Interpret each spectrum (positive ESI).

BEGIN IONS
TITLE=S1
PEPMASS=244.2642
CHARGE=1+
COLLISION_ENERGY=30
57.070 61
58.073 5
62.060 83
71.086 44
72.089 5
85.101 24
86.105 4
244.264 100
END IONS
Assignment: C15H34NO+; most likely C15H33NO as [M+H]+. No structure assigned. Observed at 5.2 min.
Structure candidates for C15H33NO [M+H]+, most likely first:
- 2-(tridecan-2-ylamino)ethanol, CCCCCCCCCCCC(C)NCCO, p=16%
- none of these, p=84%
Peaks:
- 57.070 C4H9+
- 62.060 C2H8NO+
- 71.086 C5H11+
- 85.101 C6H13+
- 244.264 precursor

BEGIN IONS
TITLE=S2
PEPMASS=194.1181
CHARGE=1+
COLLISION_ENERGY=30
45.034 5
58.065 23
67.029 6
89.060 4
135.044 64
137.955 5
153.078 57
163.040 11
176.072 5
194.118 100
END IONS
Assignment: Ion formula C11H16NO2+; adduct and structure open. Observed at 5.2 min.
Structure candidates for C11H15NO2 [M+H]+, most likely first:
- 1,3-Benzodioxolylbutanamine, CCC(N)Cc1ccc2c(c1)OCO2, p=8%
- CNC(C)Cc1cccc(C(=O)O)c1 (in silico), p=3%
- none of these, p=89%
Peaks:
- 45.034 C2H5O+
- 58.065 C3H8N+
- 135.044 C8H7O2+ (loss of C3H9N)
- 194.118 precursor

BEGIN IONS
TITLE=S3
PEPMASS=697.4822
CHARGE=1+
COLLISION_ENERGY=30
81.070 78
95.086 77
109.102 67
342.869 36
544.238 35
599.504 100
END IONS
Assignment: C39H70O8P+; most likely C39H69O8P as [M+H]+. No structure assigned. Class: Glycerophospholipids. Observed at 5.2 min.
Peaks:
- 81.070 C6H9+
- 95.086 C7H11+
- 109.102 C8H13+
- 599.504 C39H67O4+ (loss of H3PO4)

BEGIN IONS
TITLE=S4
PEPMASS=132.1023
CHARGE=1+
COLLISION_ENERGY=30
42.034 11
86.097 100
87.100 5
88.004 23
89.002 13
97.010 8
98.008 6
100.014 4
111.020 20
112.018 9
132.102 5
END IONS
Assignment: C6H14NO2+; most likely C6H13NO2 as [M+H]+. No structure assigned. Class: Carboxylic acids and derivatives. Observed at 5.2 min.
Structure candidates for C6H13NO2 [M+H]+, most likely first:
- Leucine, CC(C)CC(N)C(=O)O, p=13%
- Isoleucine, CCC(C)C(N)C(=O)O, p=6%
- Norleucine, CCCCC(N)C(=O)O, p=4%
- none of these, p=77%
Peaks:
- 42.034 C2H4N+ (loss of C4H10O2)
- 86.097 C5H12N+ (loss of CH2O2)
- 132.102 precursor

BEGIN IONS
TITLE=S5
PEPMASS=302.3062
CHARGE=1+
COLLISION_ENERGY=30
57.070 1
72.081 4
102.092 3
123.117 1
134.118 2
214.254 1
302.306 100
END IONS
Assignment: Ion formula C18H40NO2+; adduct and structure open. Observed at 5.2 min.
Peaks:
- 57.070 C4H9+
- 72.081 C4H10N+
- 102.092 C5H12NO+
- 123.117 C9H15+
- 134.118 C6H16NO2+
- 214.254 C14H32N+ (loss of C4H8O2)
- 302.306 precursor

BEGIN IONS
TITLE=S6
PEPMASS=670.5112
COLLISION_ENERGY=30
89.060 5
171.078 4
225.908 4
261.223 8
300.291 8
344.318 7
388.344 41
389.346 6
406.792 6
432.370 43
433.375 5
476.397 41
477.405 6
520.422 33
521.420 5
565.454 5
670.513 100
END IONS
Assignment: No annotation. Observed at 5.2 min.

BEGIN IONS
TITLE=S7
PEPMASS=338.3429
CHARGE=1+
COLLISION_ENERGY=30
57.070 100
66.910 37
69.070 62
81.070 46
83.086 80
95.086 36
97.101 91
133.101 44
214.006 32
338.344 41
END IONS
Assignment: Ion formula C22H44NO+; adduct and structure open. Class: Fatty Acyls. Observed at 5.2 min.
Peaks:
- 57.070 C4H9+
- 69.070 C5H9+
- 81.070 C6H9+
- 83.086 C6H11+
- 95.086 C7H11+
- 97.101 C7H13+
- 338.344 precursor

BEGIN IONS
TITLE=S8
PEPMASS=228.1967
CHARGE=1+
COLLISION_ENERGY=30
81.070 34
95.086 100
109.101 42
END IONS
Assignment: Ion formula C13H26NO2+; adduct and structure open. Observed at 5.2 min.
Peaks:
- 81.070 C6H9+
- 95.086 C7H11+
- 109.101 C8H13+

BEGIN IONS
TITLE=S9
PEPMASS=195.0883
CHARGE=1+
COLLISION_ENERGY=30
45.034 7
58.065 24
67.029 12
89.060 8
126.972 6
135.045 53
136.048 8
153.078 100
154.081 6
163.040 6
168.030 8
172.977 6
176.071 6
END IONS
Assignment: Ion formula C8H11N4O2+; adduct and structure open. Observed at 5.2 min.
Peaks:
- 45.034 C2H5O+
- 58.065 C3H8N+
- 67.029 C3H3N2+
- 153.078 C6H9N4O+ (loss of C2H2O)

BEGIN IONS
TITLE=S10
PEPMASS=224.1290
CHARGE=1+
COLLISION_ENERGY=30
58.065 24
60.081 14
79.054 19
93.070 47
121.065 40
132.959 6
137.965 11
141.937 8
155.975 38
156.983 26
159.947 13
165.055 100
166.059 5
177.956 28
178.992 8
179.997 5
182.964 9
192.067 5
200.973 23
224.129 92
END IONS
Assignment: Ion formula C12H18NO3+; adduct and structure open. Observed at 5.2 min.
Peaks:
- 58.065 C3H8N+
- 60.081 C3H10N+
- 79.054 C6H7+
- 93.070 C7H9+
- 121.065 C8H9O+
- 165.055 C9H9O3+ (loss of C3H9N)
- 224.129 precursor

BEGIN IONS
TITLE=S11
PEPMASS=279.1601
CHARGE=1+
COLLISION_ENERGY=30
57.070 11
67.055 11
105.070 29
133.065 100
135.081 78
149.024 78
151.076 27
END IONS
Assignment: C16H23O4+; most likely C16H22O4 as [M+H]+. No structure assigned. Observed at 5.2 min.
Peaks:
- 57.070 C4H9+
- 67.055 C5H7+
- 105.070 C8H9+
- 133.065 C9H9O+
- 135.081 C9H11O+
- 149.024 C8H5O3+
- 151.076 C9H11O2+

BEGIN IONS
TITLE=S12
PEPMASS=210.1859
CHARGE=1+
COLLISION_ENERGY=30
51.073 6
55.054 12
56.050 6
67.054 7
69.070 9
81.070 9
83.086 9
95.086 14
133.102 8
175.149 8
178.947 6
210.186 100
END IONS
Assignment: Ion formula C13H24NO+; adduct and structure open. Observed at 5.3 min.
Structure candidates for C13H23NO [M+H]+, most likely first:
- N-prop-2-ynyldecanamide, C#CCNC(=O)CCCCCCCCC, p=12%
- N-spiro[5.5]undecan-3-ylacetamide, CC(=O)NC1CCC2(CCCCC2)CC1, p=3%
- none of these, p=85%
Peaks:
- 55.054 C4H7+
- 56.050 C3H6N+
- 67.054 C5H7+
- 69.070 C5H9+
- 81.070 C6H9+
- 83.086 C6H11+
- 95.086 C7H11+
- 133.102 C10H13+ (loss of C3H11NO)
- 175.149 C13H19+ (loss of H2O + NH3)
- 210.186 precursor

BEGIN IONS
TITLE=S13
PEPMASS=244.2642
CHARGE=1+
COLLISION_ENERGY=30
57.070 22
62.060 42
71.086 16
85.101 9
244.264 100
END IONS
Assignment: C15H34NO+; most likely C15H33NO as [M+H]+. No structure assigned. Observed at 5.3 min.
Peaks:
- 57.070 C4H9+
- 62.060 C2H8NO+
- 71.086 C5H11+
- 85.101 C6H13+
- 244.264 precursor

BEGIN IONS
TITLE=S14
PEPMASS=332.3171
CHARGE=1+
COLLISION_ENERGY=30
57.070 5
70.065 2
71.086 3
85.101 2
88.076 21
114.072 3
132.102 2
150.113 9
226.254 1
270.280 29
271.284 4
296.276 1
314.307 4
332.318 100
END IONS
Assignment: C19H42NO3+; most likely C19H41NO3 as [M+H]+. No structure assigned. Class: Organonitrogen compounds. Observed at 5.3 min.
Structure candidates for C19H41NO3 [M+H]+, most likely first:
- CCCCCCCCCCCCCN(CCO)CCOCCO (in silico), p=20%
- none of these, p=80%
Peaks:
- 57.070 C4H9+
- 70.065 C4H8N+
- 71.086 C5H11+
- 85.101 C6H13+
- 88.076 C4H10NO+
- 132.102 C6H14NO2+
- 150.113 C6H16NO3+
- 226.254 C15H32N+
- 270.280 C17H36NO+ (loss of C2H6O2)
- 314.307 C19H40NO2+ (loss of H2O)
- 332.318 precursor

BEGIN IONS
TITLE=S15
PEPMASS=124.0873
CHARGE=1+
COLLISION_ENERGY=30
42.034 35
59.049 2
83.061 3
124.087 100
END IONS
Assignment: C6H10N3+; most likely C6H9N3 as [M+H]+. No structure assigned. Observed at 5.3 min.
Structure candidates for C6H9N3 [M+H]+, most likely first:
- 2,4,6-trimethyl-1,3,5-triazine, Cc1nc(C)nc(C)n1, p=43%
- 3,3'-Iminobispropanenitrile, N#CCCNCCC#N, p=10%
- 2,5-dimethylpyrimidin-4-amine, Cc1ncc(C)c(N)n1, p=3%
- none of these, p=44%
Peaks:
- 42.034 C2H4N+ (loss of C4H6N2)
- 83.061 C4H7N2+ (loss of C2H3N)
- 124.087 precursor

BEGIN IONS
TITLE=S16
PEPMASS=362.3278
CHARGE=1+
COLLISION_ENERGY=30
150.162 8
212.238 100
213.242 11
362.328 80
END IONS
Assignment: Ion formula C20H44NO4+; adduct and structure open. Observed at 5.3 min.
Peaks:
- 212.238 C14H30N+
- 362.328 precursor

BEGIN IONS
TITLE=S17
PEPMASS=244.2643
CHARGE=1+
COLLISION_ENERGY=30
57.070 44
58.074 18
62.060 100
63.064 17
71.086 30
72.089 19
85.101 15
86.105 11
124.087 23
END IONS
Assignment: C15H34NO+; most likely C15H33NO as [M+H]+. No structure assigned. Observed at 5.3 min.
Structure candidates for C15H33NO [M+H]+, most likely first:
- 2-(tridecan-2-ylamino)ethanol, CCCCCCCCCCCC(C)NCCO, p=17%
- none of these, p=83%
Peaks:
- 57.070 C4H9+
- 62.060 C2H8NO+
- 71.086 C5H11+
- 85.101 C6H13+

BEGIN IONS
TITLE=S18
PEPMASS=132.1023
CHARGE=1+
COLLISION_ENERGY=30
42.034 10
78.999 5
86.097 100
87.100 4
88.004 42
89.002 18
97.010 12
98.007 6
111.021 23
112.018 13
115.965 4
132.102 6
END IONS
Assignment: C6H14NO2+; most likely C6H13NO2 as [M+H]+. No structure assigned. Class: Carboxylic acids and derivatives. Observed at 5.3 min.
Structure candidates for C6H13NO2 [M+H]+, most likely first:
- Leucine, CC(C)CC(N)C(=O)O, p=13%
- Isoleucine, CCC(C)C(N)C(=O)O, p=6%
- Norleucine, CCCCC(N)C(=O)O, p=4%
- none of these, p=77%
Peaks:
- 42.034 C2H4N+ (loss of C4H10O2)
- 86.097 C5H12N+ (loss of CH2O2)
- 132.102 precursor

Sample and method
Acquired on: Thermo Orbitrap Exploris 120
Study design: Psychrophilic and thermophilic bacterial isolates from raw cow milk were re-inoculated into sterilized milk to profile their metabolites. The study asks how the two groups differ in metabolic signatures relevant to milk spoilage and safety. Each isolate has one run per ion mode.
Sample metadata: treatment: thermophilic isolate inoculated, 55 C for 48 hours; group: thermophile; strain: isolate FR1; material: sterilized milk culture; method: positive ion mode
Study: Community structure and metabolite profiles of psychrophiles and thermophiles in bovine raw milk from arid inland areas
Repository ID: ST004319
